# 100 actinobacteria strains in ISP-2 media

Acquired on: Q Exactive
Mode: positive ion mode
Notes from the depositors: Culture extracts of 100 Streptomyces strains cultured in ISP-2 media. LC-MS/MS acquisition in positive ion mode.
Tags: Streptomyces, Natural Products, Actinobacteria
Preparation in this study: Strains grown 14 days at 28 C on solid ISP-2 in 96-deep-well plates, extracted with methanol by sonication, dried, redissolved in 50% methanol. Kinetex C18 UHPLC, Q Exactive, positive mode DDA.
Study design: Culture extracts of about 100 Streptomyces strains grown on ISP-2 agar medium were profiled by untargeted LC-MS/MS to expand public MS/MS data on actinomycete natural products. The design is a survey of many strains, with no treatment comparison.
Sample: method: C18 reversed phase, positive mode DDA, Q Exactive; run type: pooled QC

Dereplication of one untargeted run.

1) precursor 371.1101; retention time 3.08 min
371.1104 = 100 <C18H20NaO7+ precursor>
354.1026 = 4
353.0998 = 47 <C18H18NaO6+ (loss of H2O)>
311.0889 = 2
310.1134 = 5
309.1100 = 51 <C17H18NaO4+ (loss of CH2O3)>
309.0735 = 8 <C16H14NaO5+ (loss of C2H6O2)>
291.0631 = 1
284.0974 = 2
283.0943 = 24 <C15H16NaO4+ (loss of C3H4O3)>
283.0133 = 1
265.0020 = 1
243.1016 = 3 <C15H15O3+>
227.1756 = 2
212.1184 = 1
209.0790 = 1
177.1019 = 2
166.0863 = 1
123.0415 = 1
120.0809 = 5
116.0706 = 1
111.0052 = 1
Interpretation: C18H20NaO7+; most likely C18H20O7 as [M+Na]+. No structure assigned.

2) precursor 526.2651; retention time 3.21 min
408.2023 = 13 <C21H30NO7+>
364.2124 = 9 <C20H30NO5+>
346.2011 = 12 <C20H28NO4+>
328.1909 = 37 <C20H26NO3+>
310.1803 = 11
298.1288 = 11 <C14H20NO6+>
283.1007 = 7
282.0974 = 91 <C13H16NO6+>
263.1393 = 11
247.1528 = 7
246.1490 = 78 <C15H20NO2+>
229.1550 = 18
217.1226 = 17 <C14H17O2+>
193.1225 = 19 <C12H17O2+>
189.1277 = 9 <C13H17O+>
178.0864 = 7 <C10H12NO2+>
175.1119 = 10 <C12H15O+>
165.1274 = 9 <C11H17O+>
162.0552 = 9 <C9H8NO2+>
160.0757 = 8 <C10H10NO+>
136.0758 = 68 <C8H10NO+>
120.0445 = 100 <C7H6NO+>
Interpretation: C26H40NO10+; most likely C26H39NO10 as [M+H]+. No structure assigned. Class: Fatty Acyls.

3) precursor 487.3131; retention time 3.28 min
356.2177 = 3
341.1021 = 12
302.1500 = 6
261.1443 = 8 <C11H21N2O5+>
259.1477 = 9 <C20H19+>
245.1860 = 8 <C12H25N2O3+>
244.1378 = 6
243.1341 = 100 <C11H19N2O4+>
231.1525 = 5
229.1544 = 3
228.1795 = 3
227.1755 = 31 <C12H23N2O2+>
225.1236 = 6 <C11H17N2O3+>
215.1390 = 7 <C10H19N2O3+>
200.1841 = 4
199.1805 = 68 <C11H23N2O+>
197.1284 = 20 <C10H17N2O2+>
185.1284 = 2
159.0918 = 8 <C10H11N2+>
132.1021 = 9 <C6H14NO2+>
118.0685 = 3
116.0706 = 4
Interpretation: C23H43N4O7+; most likely C23H42N4O7 as [M+H]+. No structure assigned.

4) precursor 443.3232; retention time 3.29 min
345.1848 = 6
330.1054 = 3
315.0863 = 2
313.6646 = 2
312.2283 = 11 <C16H30N3O3+>
283.1151 = 5
267.2066 = 6 <C15H27N2O2+>
261.1262 = 2
246.1896 = 7
245.1862 = 89 <C12H25N2O3+>
231.1705 = 19 <C11H23N2O3+>
214.1633 = 3
213.1599 = 41 <C11H21N2O2+>
209.0785 = 5
200.1474 = 6
199.1805 = 5 <C11H23N2O+>
199.1441 = 100 <C10H19N2O2+>
185.1650 = 29 <C10H21N2O+>
172.1527 = 5
171.1493 = 81 <C9H19N2O+>
136.0757 = 4
132.1018 = 8 <C6H14NO2+>
Interpretation: C22H43N4O5+; most likely C22H42N4O5 as [M+H]+. No structure assigned.

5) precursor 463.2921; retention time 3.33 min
463.2895 = 1 <C24H39N4O5+ precursor>
350.2085 = 2
342.1060 = 1
341.1030 = 1
298.2127 = 7 <C15H28N3O3+>
263.1390 = 1
261.1601 = 4
238.1267 = 2
237.1235 = 29 <C12H17N2O3+>
233.1649 = 4 <C14H21N2O+>
228.1794 = 3
227.1756 = 52 <C12H23N2O2+>
203.1391 = 2
200.1842 = 6
199.1806 = 100 <C11H23N2O+>
191.1180 = 4 <C11H15N2O+>
185.1287 = 9 <C9H17N2O2+>
166.0864 = 25 <C9H12NO2+>
157.1336 = 2
120.0808 = 5 <C8H10N+>
Interpretation: C24H39N4O5+; most likely C24H38N4O5 as [M+H]+. No structure assigned. Class: Polypeptides.
Ranked candidates for C24H38N4O5 [M+H]+: CC(C)CC(N)C(=O)NC(CC(C)C)C(=O)NC(C)C(=O)NC(Cc1ccccc1)C(=O)O: 10%; something else: 90%

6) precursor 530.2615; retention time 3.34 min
383.1117 = 1
303.1536 = 11
302.1501 = 100 <C16H20N3O3+>
235.1080 = 1
229.1554 = 1
229.1186 = 2
205.0973 = 11 <C11H13N2O2+>
201.1235 = 8 <C9H17N2O3+>
188.0706 = 3
159.0918 = 2
Interpretation: C26H36N5O7+; most likely C26H35N5O7 as [M+H]+. No structure assigned.
Ranked candidates for C26H35N5O7 [M+H]+: CCC(C)C(NC(=O)C(N)CC(=O)O)C(=O)N1CCCC1C(=O)NC(Cc1c[nH]c2ccccc12)C(=O)O (in silico): 6%; CC(C)CC(NC(=O)C(N)CC(=O)O)C(=O)N1CCCC1C(=O)NC(Cc1c[nH]c2ccccc12)C(=O)O (in silico): 5%; something else: 89%

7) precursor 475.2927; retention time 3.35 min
374.1716 = 7 <C19H24N3O5+>
360.2280 = 3
315.2067 = 8 <C19H27N2O2+>
292.1654 = 3
264.1426 = 9
263.1394 = 100 <C14H19N2O3+>
261.1599 = 3
247.1441 = 3
245.1317 = 2
229.1551 = 9 <C11H21N2O3+>
219.1497 = 2
215.1391 = 3
214.1630 = 3
213.1599 = 83 <C11H21N2O2+>
197.1286 = 5 <C10H17N2O2+>
186.1682 = 3
185.1650 = 45 <C10H21N2O+>
185.1287 = 2
169.1339 = 5 <C9H17N2O+>
120.0808 = 39 <C8H10N+>
116.0707 = 53 <C5H10NO2+>
104.0530 = 5
Interpretation: C25H39N4O5+; most likely C25H38N4O5 as [M+H]+. No structure assigned. Class: Polypeptides.
Ranked candidates for C25H38N4O5 [M+H]+: CC(C)CC(N)C(=O)NC(C(=O)NC(Cc1ccccc1)C(=O)N1CCCC1C(=O)O)C(C)C (in silico): 6%; CCC(C)C(N)C(=O)NC(C(=O)NC(Cc1ccccc1)C(=O)N1CCCC1C(=O)O)C(C)C (in silico): 4%; something else: 90%

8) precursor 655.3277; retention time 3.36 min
655.3277 = 100 <C27H48N6NaO11+ precursor>
556.3139 = 5
555.3115 = 35 <C23H44N6NaO8+>
555.2668 = 1
456.2141 = 2
455.2115 = 15
441.2320 = 1
437.2018 = 1
424.2255 = 1
423.2215 = 9
355.1955 = 5
332.0849 = 1
323.2057 = 5
323.1225 = 1
314.2087 = 1
255.0954 = 4 <C9H16N2NaO5+>
229.1549 = 2 <C11H21N2O3+>
223.1051 = 2 <C9H16N2NaO3+>
201.1236 = 1
197.1283 = 1
155.0792 = 2 <C5H12N2NaO2+>
106.0627 = 1 <C5H9NNa+>
Interpretation: C27H48N6NaO11+; most likely C27H48N6O11 as [M+Na]+. No structure assigned. Class: Fatty Acyls.

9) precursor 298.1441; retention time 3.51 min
298.1438 = 20 <C18H20NO3+ precursor>
282.1208 = 3
281.1173 = 19 <C18H17O3+ (loss of NH3)>
270.1488 = 2
257.0688 = 2
256.0971 = 3
254.1257 = 4
253.1225 = 43 <C17H17O2+ (loss of CH3NO)>
240.1101 = 11
239.1068 = 100 <C16H15O2+ (loss of C2H5NO)>
239.0708 = 2
235.1118 = 2
225.1273 = 7 <C16H17O+ (loss of C2H3NO2)>
225.0918 = 4
224.0829 = 2
212.1155 = 2
211.1119 = 25 <C15H15O+ (loss of C3H5NO2)>
211.0755 = 16 <C14H11O2+ (loss of C4H9NO)>
210.0679 = 2
183.0803 = 5 <C13H11O+>
182.0731 = 2
123.0807 = 2
Interpretation: Composition C18H20NO3+; not identified further.

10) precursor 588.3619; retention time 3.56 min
457.2662 = 4
439.2556 = 2
429.2714 = 2
374.2292 = 5 <C17H32N3O6+>
356.2185 = 3
344.1820 = 3
329.2273 = 2
328.2233 = 11 <C16H30N3O4+>
326.1715 = 3
311.1758 = 2
283.2017 = 4 <C15H27N2O3+>
261.1449 = 7 <C11H21N2O5+>
244.1380 = 5
243.1340 = 77 <C11H19N2O4+>
227.1754 = 2
216.1428 = 7
215.1392 = 100 <C10H19N2O3+>
197.1284 = 6 <C10H17N2O2+>
188.1476 = 2
187.1442 = 43 <C9H19N2O2+>
187.1079 = 2
132.1021 = 2
Interpretation: C27H50N5O9+; most likely C27H49N5O9 as [M+H]+. No structure assigned.

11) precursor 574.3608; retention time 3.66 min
363.2112 = 4
362.2077 = 26 <C19H28N3O4+>
360.2287 = 2
315.2070 = 4
263.1391 = 1
245.1287 = 11 <C14H17N2O2+>
217.1337 = 6 <C13H17N2O+>
216.1428 = 6
215.1393 = 100 <C10H19N2O3+>
214.1632 = 1
213.1599 = 27 <C11H21N2O2+>
185.1650 = 13 <C10H21N2O+>
169.1336 = 2
120.0808 = 9 <C8H10N+>
Interpretation: C30H48N5O6+; most likely C30H47N5O6 as [M+H]+. No structure assigned. Class: Polypeptides.

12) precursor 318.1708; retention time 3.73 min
302.1470 = 15
301.1436 = 100 <C18H21O4+ (loss of NH3)>
284.1364 = 10
283.1329 = 80 <C18H19O3+ (loss of H2O + NH3)>
282.1490 = 15 <C18H20NO2+ (loss of 2 H2O)>
265.1224 = 34 <C18H17O2+ (loss of 2 H2O + NH3)>
259.1330 = 13 <C16H19O3+ (loss of C2H5NO)>
255.1381 = 8 <C17H19O2+ (loss of CH5NO2)>
245.0809 = 7 <C14H13O4+ (loss of C4H11N)>
242.1257 = 10
241.1224 = 97 <C16H17O2+ (loss of C2H7NO2)>
237.1274 = 23 <C17H17O+ (loss of CH7NO3)>
229.0860 = 19 <C14H13O3+ (loss of C4H11NO)>
228.1018 = 5 <C14H14NO2+ (loss of C4H10O2)>
227.0703 = 8
224.1152 = 8
223.1118 = 70 <C16H15O+ (loss of C2H9NO3)>
213.1276 = 7 <C15H17O+>
211.0754 = 24
201.0911 = 5 <C13H13O2+>
195.0805 = 22
183.0805 = 5 <C13H11O+>
Interpretation: Ion formula probably C18H24NO4+.

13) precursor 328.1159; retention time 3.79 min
328.1157 = 100 <C16H19NNaO5+ precursor>
313.7737 = 1
313.7594 = 1
311.1066 = 1
311.0913 = 4
310.1051 = 14 <C16H17NNaO4+ (loss of H2O)>
287.8889 = 1
287.0912 = 2 <C16H15O5+ (loss of H4NNa)>
284.0896 = 4 <C14H15NNaO4+ (loss of C2H4O)>
266.1157 = 6 <C15H17NNaO2+ (loss of CH2O3)>
245.0811 = 5 <C14H13O4+ (loss of C2H6NNaO)>
241.0858 = 5 <C15H13O3+ (loss of CH6NNaO2)>
228.0711 = 2
227.0680 = 28 <C12H12NaO3+>
219.1018 = 1 <C13H15O3+>
213.0918 = 1
197.0784 = 2 <C8H14NaO4+>
183.0780 = 1 <C11H12NaO+>
168.1021 = 2 <C9H14NO2+>
142.0476 = 9 <C4H9NNaO3+>
133.0858 = 1 <C6H13O3+>
123.0805 = 2 <C8H11O+>
Interpretation: C16H19NNaO5+; most likely C16H19NO5 as [M+Na]+. No structure assigned.

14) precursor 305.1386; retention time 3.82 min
305.1385 = 100 <C17H21O5+ precursor>
288.1328 = 3
287.1279 = 26 <C17H19O4+ (loss of H2O)>
246.1208 = 3
245.1174 = 37 <C15H17O3+ (loss of C2H4O2)>
227.1066 = 4 <C15H15O2+ (loss of C2H6O3)>
217.1226 = 2 <C14H17O2+ (loss of C3H4O3)>
205.0860 = 1
199.1118 = 3 <C14H15O+>
187.0754 = 27 <C12H11O2+>
169.0859 = 1
169.0648 = 9 <C12H9O+>
159.0805 = 2 <C11H11O+>
145.0649 = 27 <C10H9O+>
143.0856 = 45 <C11H11+>
143.0494 = 2
141.0701 = 1
131.0856 = 6 <C10H11+>
128.0621 = 8 <C10H8+•>
120.0656 = 7
117.0700 = 7 <C9H9+>
102.0550 = 4
Interpretation: Composition C17H21O5+; not identified further.

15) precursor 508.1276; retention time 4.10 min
466.1170 = 78 <C21H24NO9S+ (loss of C2H2O)>
462.1224 = 16 <C22H24NO8S+ (loss of CH2O2)>
449.0900 = 74 <C21H21O9S+ (loss of C2H5NO)>
448.1062 = 26 <C21H22NO8S+ (loss of C2H4O2)>
430.0955 = 18 <C21H20NO7S+ (loss of C2H6O3)>
421.1148 = 13
420.1114 = 100 <C20H22NO7S+ (loss of C3H4O3)>
403.0843 = 37 <C20H19O7S+>
402.1006 = 25 <C20H20NO6S+>
385.0734 = 14 <C20H17O6S+>
379.0847 = 17 <C18H19O7S+>
377.0693 = 32 <C18H17O7S+>
361.0737 = 19 <C18H17O6S+>
361.0377 = 17 <C17H13O7S+>
346.1045 = 20 <C18H18O7+•>
343.0639 = 18 <C18H15O5S+>
341.0482 = 17 <C18H13O5S+>
327.0865 = 13 <C18H15O6+>
309.0760 = 30 <C18H13O5+>
162.0221 = 13 <C5H8NO3S+>
130.0500 = 94 <C5H8NO3+>
112.0394 = 40 <C5H6NO2+>
Interpretation: C23H26NO10S+; most likely C23H25NO10S as [M+H]+. No structure assigned.

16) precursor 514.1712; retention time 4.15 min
375.1554 = 2
368.1210 = 13
367.1178 = 100 <C21H19O6+>
350.1103 = 1
349.1072 = 9 <C21H17O5+>
339.1230 = 6 <C20H19O5+>
325.1069 = 2
323.1277 = 4 <C20H19O4+>
321.1122 = 4 <C20H17O4+>
307.0966 = 1
297.1121 = 4
279.1015 = 2
271.0969 = 2
269.0809 = 3
243.1016 = 4
230.0893 = 5
229.0861 = 59 <C14H13O3+>
201.0909 = 3
148.0605 = 2
Interpretation: Composition C26H28NO10+; not identified further.

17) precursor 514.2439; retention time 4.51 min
497.1666 = 8
496.1602 = 32
479.1368 = 12
478.2228 = 32 <C28H32NO6+ (loss of 2 H2O)>
460.2121 = 16 <C28H30NO5+ (loss of 3 H2O)>
379.1211 = 11
352.1910 = 21 <C22H26NO3+>
345.1336 = 8 <C19H21O6+>
342.0979 = 9 <C18H16NO6+>
324.0867 = 12 <C18H14NO5+>
317.1385 = 11 <C18H21O5+>
316.1181 = 36 <C17H18NO5+>
298.1075 = 37 <C17H16NO4+>
271.0969 = 7 <C16H15O4+>
230.0895 = 7
229.0861 = 100 <C14H13O3+>
227.1067 = 7 <C15H15O2+>
216.0655 = 14 <C12H10NO3+>
163.1118 = 26 <C11H15O+>
156.0655 = 7 <C7H10NO3+>
135.1169 = 15 <C10H15+>
121.1012 = 18 <C9H13+>
Interpretation: C28H36NO8+; most likely C28H35NO8 as [M+H]+. No structure assigned.

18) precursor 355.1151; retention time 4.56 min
355.1154 = 100 <C18H20NaO6+ precursor>
338.1079 = 6
337.1048 = 60 <C18H18NaO5+ (loss of H2O)>
319.0943 = 2
308.9004 = 1
295.0948 = 2
294.1179 = 5
293.1148 = 53 <C17H18NaO3+ (loss of CH2O3)>
292.2744 = 1
275.1039 = 1
268.1021 = 2
267.0992 = 27 <C15H16NaO3+ (loss of C3H4O3)>
249.0887 = 1
229.0858 = 1
227.1067 = 6 <C15H15O2+>
123.0804 = 1
123.0416 = 1
111.0052 = 1
Interpretation: C18H20NaO6+; most likely C18H20O6 as [M+Na]+. No structure assigned.

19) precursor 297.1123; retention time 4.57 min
297.1123 = 100 <C18H17O4+ precursor>
280.1051 = 1
279.1019 = 4 <C18H15O3+ (loss of H2O)>
255.0982 = 1
253.1223 = 1
251.1066 = 1 <C17H15O2+ (loss of CH2O2)>
232.0817 = 1
230.0897 = 2
229.0861 = 25 <C14H13O3+ (loss of C4H4O)>
202.0937 = 1
201.0912 = 6 <C13H13O2+ (loss of C5H4O2)>
173.1330 = 1
159.0806 = 2 <C11H11O+>
141.9951 = 1
141.0909 = 1
139.0750 = 1
131.1472 = 1
123.0805 = 3 <C8H11O+>
123.0415 = 1
121.1012 = 1
113.0596 = 1
101.0598 = 1
Interpretation: Composition C18H17O4+; not identified further.

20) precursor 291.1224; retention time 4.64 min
291.1226 = 3 <C16H19O5+ precursor>
274.1155 = 7
273.1122 = 100 <C16H17O4+ (loss of H2O)>
256.1053 = 2
255.1017 = 27 <C16H15O3+ (loss of 2 H2O)>
250.1499 = 1
249.1462 = 4
231.1017 = 6 <C14H15O3+ (loss of C2H4O2)>
229.0862 = 2
228.1103 = 1
227.1068 = 24 <C15H15O2+ (loss of CH2O2 + H2O)>
211.1118 = 6 <C15H15O+ (loss of CH4O4)>
210.1036 = 1
169.0860 = 4 <C9H13O3+>
169.0647 = 1
123.0804 = 1
Interpretation: C16H19O5+; most likely C16H18O5 as [M+H]+. No structure assigned.

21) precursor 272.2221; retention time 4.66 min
255.1226 = 41
255.1009 = 16
237.1485 = 20
237.1117 = 25
230.0895 = 20
227.1068 = 81
219.1014 = 20
209.1537 = 100 <C13H21O2+ (loss of C2H9NO)>
209.1169 = 28
191.1432 = 82 <C13H19O+ (loss of C2H11NO2)>
179.1067 = 17
169.0861 = 20
167.1067 = 72
163.1483 = 55 <C12H19+>
153.0913 = 18
149.1325 = 47 <C11H17+>
125.0598 = 25 <C7H9O2+>
123.1168 = 18 <C9H15+>
123.0804 = 30 <C8H11O+>
111.0439 = 31 <C6H7O2+>
109.0647 = 21 <C7H9O+>
101.0597 = 20 <C5H9O2+>
Interpretation: C15H30NO3+; most likely C15H26O3 as [M+NH4]+. No structure assigned.

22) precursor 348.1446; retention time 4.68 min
331.1176 = 4
314.1105 = 15
313.1072 = 100 <C18H17O5+ (loss of H2O + NH3)>
295.0964 = 6 <C18H15O4+ (loss of 2 H2O + NH3)>
289.1071 = 5 <C16H17O5+ (loss of C2H5NO)>
288.1263 = 1
272.0998 = 6
271.0966 = 43 <C16H15O4+ (loss of C2H7NO2)>
255.0651 = 4 <C15H11O4+ (loss of C3H11NO2)>
253.0859 = 1
243.1015 = 2
230.0894 = 9
229.0861 = 77 <C14H13O3+>
203.1066 = 5 <C13H15O2+>
201.0910 = 3
169.0860 = 3
164.0377 = 2
149.0961 = 2
136.0619 = 5
131.0855 = 1
122.0271 = 4
113.0597 = 2
Interpretation: C18H22NO6+; most likely C18H18O6 as [M+NH4]+. No structure assigned.
Ranked candidates for C18H18O6 [M+NH4]+: CCCC1(O)CC(=O)c2c(Cc3cc(O)cc(=O)o3)cccc2O1: 11%; Phaeochromycin B, CCCc1cc(O)c2c(c1-c1cc(O)cc(=O)o1)CC(O)CC2=O: 4%; something else: 85%

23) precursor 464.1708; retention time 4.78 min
464.1706 = 8 <C26H26NO7+ precursor>
447.1633 = 20
446.1600 = 100 <C26H24NO6+ (loss of H2O)>
429.1528 = 3
428.1494 = 14 <C26H22NO5+ (loss of 2 H2O)>
410.1392 = 1
402.1698 = 2
384.1598 = 1
297.1123 = 2
295.0966 = 6 <C18H15O4+>
271.0966 = 7 <C16H15O4+>
255.0656 = 1
245.1172 = 1
230.0894 = 6
229.0861 = 66 <C14H13O3+>
220.0607 = 6 <C11H10NO4+>
218.0813 = 2
201.0912 = 5 <C13H13O2+>
194.0810 = 1
176.0707 = 2
123.0804 = 1
113.0597 = 1
Interpretation: C26H26NO7+; most likely C26H25NO7 as [M+H]+. No structure assigned.

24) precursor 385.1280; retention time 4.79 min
385.1281 = 3 <C21H21O7+ precursor>
368.1211 = 6
367.1177 = 36 <C21H19O6+ (loss of H2O)>
349.1071 = 12 <C21H17O5+ (loss of 2 H2O)>
339.1227 = 5 <C20H19O5+ (loss of CH2O2)>
325.1068 = 4
323.1278 = 7 <C20H19O4+ (loss of CH2O3)>
321.1121 = 7 <C20H17O4+ (loss of CH2O2 + H2O)>
307.0959 = 3
297.1123 = 9 <C18H17O4+ (loss of C3H4O3)>
281.1171 = 3
279.1017 = 5 <C18H15O3+>
271.0966 = 4 <C16H15O4+>
269.0808 = 8 <C16H13O4+>
255.1203 = 3
243.1016 = 5 <C15H15O3+>
241.0854 = 3
230.0893 = 11
229.0860 = 100 <C14H13O3+>
228.0781 = 2
201.0910 = 13 <C13H13O2+>
123.0416 = 2
Interpretation: Composition C21H21O7+; not identified further.

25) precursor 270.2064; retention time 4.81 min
270.2070 = 9 <C15H28NO3+ precursor>
257.0558 = 12
229.0862 = 22
226.1520 = 9
225.1486 = 100 <C13H21O3+ (loss of C2H7N)>
207.1376 = 8 <C13H19O2+ (loss of C2H9NO)>
197.1535 = 16 <C12H21O2+ (loss of C3H7NO)>
189.1274 = 11 <C13H17O+ (loss of C2H11NO2)>
165.0912 = 8
161.1326 = 8 <C12H17+>
151.1117 = 6 <C10H15O+>
139.0753 = 7 <C8H11O2+>
137.0962 = 7 <C9H13O+>
135.0807 = 7 <C9H11O+>
123.1169 = 16 <C9H15+>
123.0803 = 21 <C8H11O+>
115.0755 = 8 <C6H11O2+>
113.0598 = 9 <C6H9O2+>
111.0806 = 7 <C7H11O+>
109.1011 = 11 <C8H13+>
107.0856 = 10 <C8H11+>
101.0598 = 6 <C5H9O2+>
Interpretation: Composition C15H28NO3+; not identified further.
